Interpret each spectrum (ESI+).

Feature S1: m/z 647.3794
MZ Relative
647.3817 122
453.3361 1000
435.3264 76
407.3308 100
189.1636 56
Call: Level 2: Monoglucuronylglycyrrhetinic acid | C36H54O10 | [M+H]+ | CC1(C(=O)O)CCC2(C)CCC3(C)C(=CC(=O)C4C5(C)CCC(OC6OC(C(=O)O)C(O)C(O)C6O)C(C)(C)C5CCC43C)C2C1 Regioisomers cannot be ruled out by MS2. (Lipids and lipid-like molecules / Prenol lipids). RT 5.5 min.
Peaks: 189.1636: C14H21+; 407.3308: C29H43O+; 435.3264: C30H43O2+; 453.3361: C30H45O3+; 647.3817: precursor

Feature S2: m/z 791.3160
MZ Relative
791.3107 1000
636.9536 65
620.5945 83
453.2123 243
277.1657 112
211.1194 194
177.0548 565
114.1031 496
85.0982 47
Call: No annotation. RT 4.5 min.

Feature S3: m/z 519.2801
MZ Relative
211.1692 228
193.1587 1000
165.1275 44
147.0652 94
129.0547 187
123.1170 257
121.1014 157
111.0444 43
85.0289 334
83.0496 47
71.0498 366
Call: Ion formula C25H43O11+; adduct and structure open. Confidence 0.98. RT 5.1 min.
Peaks: 71.0498: C4H7O+; 83.0496: C5H7O+; 85.0289: C4H5O2+; 111.0444: C6H7O2+; 121.1014: C9H13+; 123.1170: C9H15+; 129.0547: C6H9O3+; 147.0652: C6H11O4+; 165.1275: C11H17O+; 193.1587: C13H21O+; 211.1692: C13H23O2+

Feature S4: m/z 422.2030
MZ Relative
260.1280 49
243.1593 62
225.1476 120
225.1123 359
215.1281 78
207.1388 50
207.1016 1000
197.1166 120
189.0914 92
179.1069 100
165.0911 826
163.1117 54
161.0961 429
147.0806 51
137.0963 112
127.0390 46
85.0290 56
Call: Likely formula C18H28O10 ([M+NH4]+, ion C18H32NO10+). Confidence 0.96. RT 4.4 min.
Possible structures for C18H28O10 [M+NH4]+ (probability): CC(=CC=CCC(C)C(O)CC(=O)O)C(=O)OC1OC(CO)C(O)C(O)C1O: 6%; CC(=CC=CCC(C)C(CC(=O)O)OC1OC(CO)C(O)C(O)C1O)C(=O)O: 4%; not listed: 90%
Peaks: 85.0290: C4H5O2+; 127.0390: C6H7O3+; 137.0963: C9H13O+; 147.0806: C10H11O+; 161.0961: C11H13O+; 163.1117: C11H15O+; 165.0911: C10H13O2+; 179.1069: C11H15O2+; 189.0914: C12H13O2+; 197.1166: C11H17O3+; 207.1016: C12H15O3+; 207.1388: C13H19O2+; 215.1281: C11H19O4+; 225.1123: C12H17O4+; 225.1476: C13H21O3+; 243.1593: C13H23O4+; 260.1280: C15H18NO3+

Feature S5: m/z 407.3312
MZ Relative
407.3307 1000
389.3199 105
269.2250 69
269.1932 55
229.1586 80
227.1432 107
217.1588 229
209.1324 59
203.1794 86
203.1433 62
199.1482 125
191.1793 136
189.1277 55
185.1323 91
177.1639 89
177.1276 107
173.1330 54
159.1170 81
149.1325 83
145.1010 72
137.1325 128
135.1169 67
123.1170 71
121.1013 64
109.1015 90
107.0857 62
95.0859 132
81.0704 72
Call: Precursor ion composition C29H43O+; no structure assigned. RT 4.7 min.
Peaks: 81.0704: C6H9+; 95.0859: C7H11+; 107.0857: C8H11+; 109.1015: C8H13+; 121.1013: C9H13+; 123.1170: C9H15+; 135.1169: C10H15+; 137.1325: C10H17+; 145.1010: C11H13+; 149.1325: C11H17+; 159.1170: C12H15+; 173.1330: C13H17+; 177.1276: C12H17O+; 177.1639: C13H21+; 185.1323: C14H17+; 189.1277: C13H17O+; 191.1793: C14H23+; 199.1482: C15H19+; 203.1433: C14H19O+; 203.1794: C15H23+; 209.1324: C16H17+; 217.1588: C15H21O+; 227.1432: C16H19O+; 229.1586: C16H21O+; 389.3199: C29H41+; 407.3307: precursor

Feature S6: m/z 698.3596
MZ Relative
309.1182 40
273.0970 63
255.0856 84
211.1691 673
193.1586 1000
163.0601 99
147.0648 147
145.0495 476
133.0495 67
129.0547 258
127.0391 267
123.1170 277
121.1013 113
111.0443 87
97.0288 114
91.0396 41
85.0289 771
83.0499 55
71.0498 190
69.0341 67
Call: Likely formula C31H52O16 ([M+NH4]+, ion C31H56NO16+). Confidence 0.99. RT 5.0 min.
Peaks: 69.0341: C4H5O+; 71.0498: C4H7O+; 83.0499: C5H7O+; 85.0289: C4H5O2+; 91.0396: C3H7O3+; 97.0288: C5H5O2+; 111.0443: C6H7O2+; 121.1013: C9H13+; 123.1170: C9H15+; 127.0391: C6H7O3+; 129.0547: C6H9O3+; 133.0495: C5H9O4+; 145.0495: C6H9O4+; 147.0648: C6H11O4+; 163.0601: C6H11O5+; 193.1586: C13H21O+; 211.1691: C13H23O2+; 255.0856: C12H15O6+; 273.0970: C12H17O7+; 309.1182: C12H21O9+

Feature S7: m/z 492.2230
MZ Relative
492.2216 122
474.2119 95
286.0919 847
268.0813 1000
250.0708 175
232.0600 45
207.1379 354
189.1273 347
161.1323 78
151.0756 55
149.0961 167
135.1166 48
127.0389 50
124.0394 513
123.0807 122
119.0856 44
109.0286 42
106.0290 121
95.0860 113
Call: Ion formula C25H34NO9+; adduct and structure open. Confidence 0.94. RT 4.8 min.
Peaks: 95.0860: C7H11+; 106.0290: C6H4NO+; 109.0286: C6H5O2+; 119.0856: C9H11+; 123.0807: C8H11O+; 124.0394: C6H6NO2+; 127.0389: C6H7O3+; 135.1166: C10H15+; 149.0961: C10H13O+; 151.0756: C9H11O2+; 161.1323: C12H17+; 189.1273: C13H17O+; 207.1379: C13H19O2+; 232.0600: C12H10NO4+; 250.0708: C12H12NO5+; 268.0813: C12H14NO6+; 286.0919: C12H16NO7+; 474.2119: C25H32NO8+; 492.2216: precursor

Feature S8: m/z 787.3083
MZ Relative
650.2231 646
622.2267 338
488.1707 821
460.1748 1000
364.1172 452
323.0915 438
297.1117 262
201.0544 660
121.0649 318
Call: Likely formula C42H46N2O13 ([M+H]+, ion C42H47N2O13+). Class: Lignan glycosides. Confidence 0.96. RT 5.1 min.
Peaks: 121.0649: C8H9O+; 201.0544: C12H9O3+; 297.1117: C18H17O4+; 323.0915: C19H15O5+; 364.1172: C21H18NO5+; 460.1748: C27H26NO6+; 488.1707: C28H26NO7+; 622.2267: C33H36NO11+; 650.2231: C34H36NO12+

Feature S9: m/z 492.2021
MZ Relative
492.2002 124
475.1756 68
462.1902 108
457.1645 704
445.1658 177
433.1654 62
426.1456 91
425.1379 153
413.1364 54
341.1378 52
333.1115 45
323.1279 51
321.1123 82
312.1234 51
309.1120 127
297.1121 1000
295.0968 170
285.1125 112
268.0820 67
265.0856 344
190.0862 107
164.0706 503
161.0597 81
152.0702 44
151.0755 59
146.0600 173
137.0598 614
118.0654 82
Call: Best ion formula, uncertain: C28H30NO7+. Confidence 0.51. RT 4.4 min.
Peaks: 118.0654: C8H8N+; 137.0598: C8H9O2+; 146.0600: C9H8NO+; 151.0755: C9H11O2+; 152.0702: C8H10NO2+; 161.0597: C10H9O2+; 164.0706: C9H10NO2+; 190.0862: C11H12NO2+; 265.0856: C17H13O3+; 268.0820: C12H14NO6+; 285.1125: C17H17O4+; 295.0968: C18H15O4+; 297.1121: C18H17O4+; 309.1120: C19H17O4+; 312.1234: C18H18NO4+; 321.1123: C20H17O4+; 323.1279: C20H19O4+; 333.1115: C21H17O4+; 341.1378: C20H21O5+; 425.1379: C27H21O5+; 433.1654: C26H25O6+; 445.1658: C27H25O6+; 457.1645: C28H25O6+; 462.1902: C27H28NO6+; 475.1756: C28H27O7+; 492.2002: precursor

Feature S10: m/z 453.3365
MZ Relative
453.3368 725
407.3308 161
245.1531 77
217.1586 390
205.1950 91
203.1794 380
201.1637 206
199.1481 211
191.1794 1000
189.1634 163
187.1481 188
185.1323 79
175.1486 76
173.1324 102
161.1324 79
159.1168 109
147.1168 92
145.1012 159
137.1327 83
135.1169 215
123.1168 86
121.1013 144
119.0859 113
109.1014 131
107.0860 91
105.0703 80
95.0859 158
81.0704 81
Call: Level 3: related to the [M+H-H2O]+ ion of Oleanolic acid, CC1(C)CCC2(C(=O)O)CCC3(C)C(=CCC4C5(C)CCC(O)C(C)(C)C5CCC43C)C2C1, with +O -H2 (+13.9793 Da). (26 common, 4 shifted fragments) Ion formula C30H45O3+. The link is tentative. RT 4.8 min.
Peaks: 81.0704: C6H9+; 95.0859: C7H11+; 105.0703: C8H9+; 107.0860: C8H11+; 109.1014: C8H13+; 119.0859: C9H11+; 121.1013: C9H13+; 123.1168: C9H15+; 135.1169: C10H15+; 137.1327: C10H17+; 147.1168: C11H15+; 159.1168: C12H15+; 161.1324: C12H17+; 175.1486: C13H19+; 187.1481: C14H19+; 189.1634: C14H21+; 191.1794: C14H23+; 201.1637: C15H21+; 203.1794: C15H23+; 205.1950: C15H25+; 217.1586: C15H21O+; 245.1531: C16H21O2+; 407.3308: C29H43O+; 453.3368: precursor

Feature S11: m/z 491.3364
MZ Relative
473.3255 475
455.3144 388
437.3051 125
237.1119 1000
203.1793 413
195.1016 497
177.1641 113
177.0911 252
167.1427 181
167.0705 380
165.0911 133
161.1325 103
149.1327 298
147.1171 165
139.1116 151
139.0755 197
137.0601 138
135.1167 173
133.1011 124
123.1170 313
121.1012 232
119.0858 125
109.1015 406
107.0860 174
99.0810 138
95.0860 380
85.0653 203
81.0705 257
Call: Best ion formula, uncertain: C29H47O6+. Confidence 0.86. RT 5.5 min.
Peaks: 81.0705: C6H9+; 85.0653: C5H9O+; 95.0860: C7H11+; 99.0810: C6H11O+; 107.0860: C8H11+; 109.1015: C8H13+; 119.0858: C9H11+; 121.1012: C9H13+; 123.1170: C9H15+; 133.1011: C10H13+; 135.1167: C10H15+; 137.0601: C8H9O2+; 139.0755: C8H11O2+; 139.1116: C9H15O+; 147.1171: C11H15+; 149.1327: C11H17+; 161.1325: C12H17+; 165.0911: C10H13O2+; 167.0705: C9H11O3+; 167.1427: C11H19O+; 177.0911: C11H13O2+; 177.1641: C13H21+; 195.1016: C11H15O3+; 203.1793: C15H23+; 237.1119: C13H17O4+; 437.3051: C29H41O3+; 455.3144: C29H43O4+; 473.3255: C29H45O5+

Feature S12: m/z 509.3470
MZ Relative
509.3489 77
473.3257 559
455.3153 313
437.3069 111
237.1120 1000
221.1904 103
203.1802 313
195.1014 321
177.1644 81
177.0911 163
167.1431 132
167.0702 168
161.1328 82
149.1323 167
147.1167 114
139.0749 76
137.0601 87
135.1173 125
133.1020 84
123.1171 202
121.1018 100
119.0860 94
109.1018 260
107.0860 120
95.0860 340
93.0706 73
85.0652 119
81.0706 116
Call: Ion formula C29H49O7+; adduct and structure open. Confidence 0.90. RT 5.5 min.
Peaks: 81.0706: C6H9+; 85.0652: C5H9O+; 93.0706: C7H9+; 95.0860: C7H11+; 107.0860: C8H11+; 109.1018: C8H13+; 119.0860: C9H11+; 121.1018: C9H13+; 123.1171: C9H15+; 133.1020: C10H13+; 135.1173: C10H15+; 137.0601: C8H9O2+; 139.0749: C8H11O2+; 147.1167: C11H15+; 149.1323: C11H17+; 161.1328: C12H17+; 167.0702: C9H11O3+; 167.1431: C11H19O+; 177.0911: C11H13O2+; 177.1644: C13H21+; 195.1014: C11H15O3+; 203.1802: C15H23+; 221.1904: C15H25O+; 237.1120: C13H17O4+; 455.3153: C29H43O4+; 473.3257: C29H45O5+; 509.3489: precursor

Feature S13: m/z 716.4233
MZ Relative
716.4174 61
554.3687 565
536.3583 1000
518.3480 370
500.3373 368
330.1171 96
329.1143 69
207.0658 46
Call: Unassigned. RT 4.4 min.

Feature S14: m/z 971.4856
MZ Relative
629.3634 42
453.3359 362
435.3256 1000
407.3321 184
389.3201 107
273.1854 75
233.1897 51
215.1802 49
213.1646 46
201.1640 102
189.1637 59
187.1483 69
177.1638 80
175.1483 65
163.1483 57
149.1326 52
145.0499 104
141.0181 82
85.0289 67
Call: Ion formula C48H75O20+; adduct and structure open. Confidence 0.99. RT 5.2 min.
Peaks: 85.0289: C4H5O2+; 141.0181: C6H5O4+; 145.0499: C6H9O4+; 149.1326: C11H17+; 163.1483: C12H19+; 175.1483: C13H19+; 177.1638: C13H21+; 187.1483: C14H19+; 189.1637: C14H21+; 201.1640: C15H21+; 213.1646: C16H21+; 215.1802: C16H23+; 233.1897: C16H25O+; 273.1854: C18H25O2+; 389.3201: C29H41+; 407.3321: C29H43O+; 435.3256: C30H43O2+; 453.3359: C30H45O3+

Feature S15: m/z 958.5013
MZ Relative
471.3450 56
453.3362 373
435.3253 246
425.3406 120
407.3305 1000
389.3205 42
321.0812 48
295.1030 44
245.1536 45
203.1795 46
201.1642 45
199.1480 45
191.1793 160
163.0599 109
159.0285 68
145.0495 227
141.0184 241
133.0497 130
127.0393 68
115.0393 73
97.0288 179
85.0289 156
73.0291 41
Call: Likely formula C47H72O19 ([M+NH4]+, ion C47H76NO19+). Confidence 0.97. RT 5.7 min.
Peaks: 73.0291: C3H5O2+; 85.0289: C4H5O2+; 97.0288: C5H5O2+; 115.0393: C5H7O3+; 127.0393: C6H7O3+; 133.0497: C5H9O4+; 141.0184: C6H5O4+; 145.0495: C6H9O4+; 159.0285: C6H7O5+; 163.0599: C6H11O5+; 191.1793: C14H23+; 199.1480: C15H19+; 201.1642: C15H21+; 203.1795: C15H23+; 245.1536: C16H21O2+; 295.1030: C11H19O9+; 321.0812: C12H17O10+; 389.3205: C29H41+; 407.3305: C29H43O+; 425.3406: C29H45O2+; 435.3253: C30H43O2+; 453.3362: C30H45O3+

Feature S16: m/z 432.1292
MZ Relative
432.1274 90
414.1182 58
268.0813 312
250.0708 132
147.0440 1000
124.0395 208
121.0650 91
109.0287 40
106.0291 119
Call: Likely formula C21H21NO9 ([M+H]+, ion C21H22NO9+). Confidence 0.91. RT 4.6 min.
Possible structures for C21H21NO9 [M+H]+ (probability): O=C(C=Cc1ccc(O)cc1)OC1OC(COC(=O)c2cccnc2)C(O)C(O)C1O (in silico): 15%; O=C(C=Cc1ccc(O)cc1)OCC1OC(OC(=O)c2cccnc2)C(O)C(O)C1O (in silico): 4%; not listed: 81%
Peaks: 106.0291: C6H4NO+; 109.0287: C6H5O2+; 121.0650: C8H9O+; 124.0395: C6H6NO2+; 147.0440: C9H7O2+; 250.0708: C12H12NO5+; 268.0813: C12H14NO6+; 414.1182: C21H20NO8+; 432.1274: precursor

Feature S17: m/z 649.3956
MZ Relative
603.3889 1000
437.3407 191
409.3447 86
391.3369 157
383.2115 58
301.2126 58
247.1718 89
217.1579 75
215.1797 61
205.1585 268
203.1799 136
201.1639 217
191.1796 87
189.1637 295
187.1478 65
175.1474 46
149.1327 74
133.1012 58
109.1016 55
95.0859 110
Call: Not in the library, but it fragments like Hederagenin (CC1(C)CCC2(C(=O)O)CCC3(C)C(=CCC4C5(C)CCC(O)C(C)(CO)C5CCC43C)C2C1) offset by +176.0321 = +C6H8O6. (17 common, 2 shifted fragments) Formula C36H56O10, [M+H]+. Treat the relationship as a lead only. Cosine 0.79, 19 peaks. RT 5.6 min.
Peaks: 95.0859: C7H11+; 109.1016: C8H13+; 133.1012: C10H13+; 149.1327: C11H17+; 175.1474: C13H19+; 187.1478: C14H19+; 189.1637: C14H21+; 191.1796: C14H23+; 201.1639: C15H21+; 203.1799: C15H23+; 205.1585: C14H21O+; 215.1797: C16H23+; 391.3369: C29H43+; 437.3407: C30H45O2+; 603.3889: C35H55O8+

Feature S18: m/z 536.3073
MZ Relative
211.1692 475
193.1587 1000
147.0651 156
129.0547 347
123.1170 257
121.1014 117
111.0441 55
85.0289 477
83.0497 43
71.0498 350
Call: Likely formula C25H42O11 ([M+NH4]+, ion C25H46NO11+). Confidence 0.97. RT 5.1 min.
Peaks: 71.0498: C4H7O+; 83.0497: C5H7O+; 85.0289: C4H5O2+; 111.0441: C6H7O2+; 121.1014: C9H13+; 123.1170: C9H15+; 129.0547: C6H9O3+; 147.0651: C6H11O4+; 193.1587: C13H21O+; 211.1692: C13H23O2+

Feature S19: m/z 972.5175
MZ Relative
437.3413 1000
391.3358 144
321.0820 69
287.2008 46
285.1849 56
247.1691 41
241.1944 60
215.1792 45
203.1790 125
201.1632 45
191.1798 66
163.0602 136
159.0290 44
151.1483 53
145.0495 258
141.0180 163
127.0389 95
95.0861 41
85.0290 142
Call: Likely formula C48H74O19 ([M+NH4]+, ion C48H78NO19+). Confidence 0.97. RT 5.3 min.
Peaks: 85.0290: C4H5O2+; 95.0861: C7H11+; 127.0389: C6H7O3+; 141.0180: C6H5O4+; 145.0495: C6H9O4+; 151.1483: C11H19+; 159.0290: C6H7O5+; 163.0602: C6H11O5+; 191.1798: C14H23+; 201.1632: C15H21+; 203.1790: C15H23+; 215.1792: C16H23+; 241.1944: C18H25+; 247.1691: C16H23O2+; 285.1849: C19H25O2+; 287.2008: C19H27O2+; 321.0820: C12H17O10+; 391.3358: C29H43+; 437.3413: C30H45O2+

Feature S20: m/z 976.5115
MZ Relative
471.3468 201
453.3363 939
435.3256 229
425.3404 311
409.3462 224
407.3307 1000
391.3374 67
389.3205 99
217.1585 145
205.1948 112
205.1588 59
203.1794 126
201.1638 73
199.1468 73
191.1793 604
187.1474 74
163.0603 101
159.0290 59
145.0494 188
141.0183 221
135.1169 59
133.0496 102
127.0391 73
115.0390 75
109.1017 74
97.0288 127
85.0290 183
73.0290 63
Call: Likely formula C47H74O20 ([M+NH4]+, ion C47H78NO20+). Confidence 0.96. RT 4.8 min.
Peaks: 73.0290: C3H5O2+; 85.0290: C4H5O2+; 97.0288: C5H5O2+; 109.1017: C8H13+; 115.0390: C5H7O3+; 127.0391: C6H7O3+; 133.0496: C5H9O4+; 135.1169: C10H15+; 141.0183: C6H5O4+; 145.0494: C6H9O4+; 159.0290: C6H7O5+; 163.0603: C6H11O5+; 187.1474: C14H19+; 191.1793: C14H23+; 201.1638: C15H21+; 203.1794: C15H23+; 205.1588: C14H21O+; 205.1948: C15H25+; 217.1585: C15H21O+; 389.3205: C29H41+; 407.3307: C29H43O+; 409.3462: C29H45O+; 425.3404: C29H45O2+; 435.3256: C30H43O2+; 453.3363: C30H45O3+; 471.3468: C30H47O4+

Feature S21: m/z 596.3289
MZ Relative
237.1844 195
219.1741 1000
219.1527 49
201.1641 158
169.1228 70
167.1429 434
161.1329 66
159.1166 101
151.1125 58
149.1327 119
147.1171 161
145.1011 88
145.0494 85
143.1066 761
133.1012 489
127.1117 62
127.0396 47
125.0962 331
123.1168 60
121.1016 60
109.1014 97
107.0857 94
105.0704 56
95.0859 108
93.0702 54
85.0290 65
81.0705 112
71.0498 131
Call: Likely formula C27H46O13 ([M+NH4]+, ion C27H50NO13+). Confidence 0.99. RT 4.5 min.
Peaks: 71.0498: C4H7O+; 81.0705: C6H9+; 85.0290: C4H5O2+; 93.0702: C7H9+; 95.0859: C7H11+; 105.0704: C8H9+; 107.0857: C8H11+; 109.1014: C8H13+; 121.1016: C9H13+; 123.1168: C9H15+; 125.0962: C8H13O+; 127.0396: C6H7O3+; 127.1117: C8H15O+; 133.1012: C10H13+; 143.1066: C8H15O2+; 145.0494: C6H9O4+; 145.1011: C11H13+; 147.1171: C11H15+; 149.1327: C11H17+; 151.1125: C10H15O+; 159.1166: C12H15+; 161.1329: C12H17+; 167.1429: C11H19O+; 169.1228: C10H17O2+; 201.1641: C15H21+; 219.1741: C15H23O+; 237.1844: C15H25O2+

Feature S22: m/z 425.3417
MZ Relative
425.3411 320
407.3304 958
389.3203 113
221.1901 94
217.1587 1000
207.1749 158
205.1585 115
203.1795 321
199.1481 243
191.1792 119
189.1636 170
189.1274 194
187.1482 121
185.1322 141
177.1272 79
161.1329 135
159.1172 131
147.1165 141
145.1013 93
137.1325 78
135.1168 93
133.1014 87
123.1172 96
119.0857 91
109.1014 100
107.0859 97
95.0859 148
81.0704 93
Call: Ion formula C29H45O2+; adduct and structure open. Confidence 0.99. RT 4.7 min.
Peaks: 81.0704: C6H9+; 95.0859: C7H11+; 107.0859: C8H11+; 109.1014: C8H13+; 119.0857: C9H11+; 123.1172: C9H15+; 133.1014: C10H13+; 135.1168: C10H15+; 137.1325: C10H17+; 145.1013: C11H13+; 147.1165: C11H15+; 159.1172: C12H15+; 161.1329: C12H17+; 177.1272: C12H17O+; 185.1322: C14H17+; 187.1482: C14H19+; 189.1274: C13H17O+; 189.1636: C14H21+; 191.1792: C14H23+; 199.1481: C15H19+; 203.1795: C15H23+; 205.1585: C14H21O+; 207.1749: C14H23O+; 217.1587: C15H21O+; 221.1901: C15H25O+; 389.3203: C29H41+; 407.3304: C29H43O+; 425.3411: precursor

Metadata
Sample origin: Praecereus saxicola
MS platform: Orbitrap Fusion
This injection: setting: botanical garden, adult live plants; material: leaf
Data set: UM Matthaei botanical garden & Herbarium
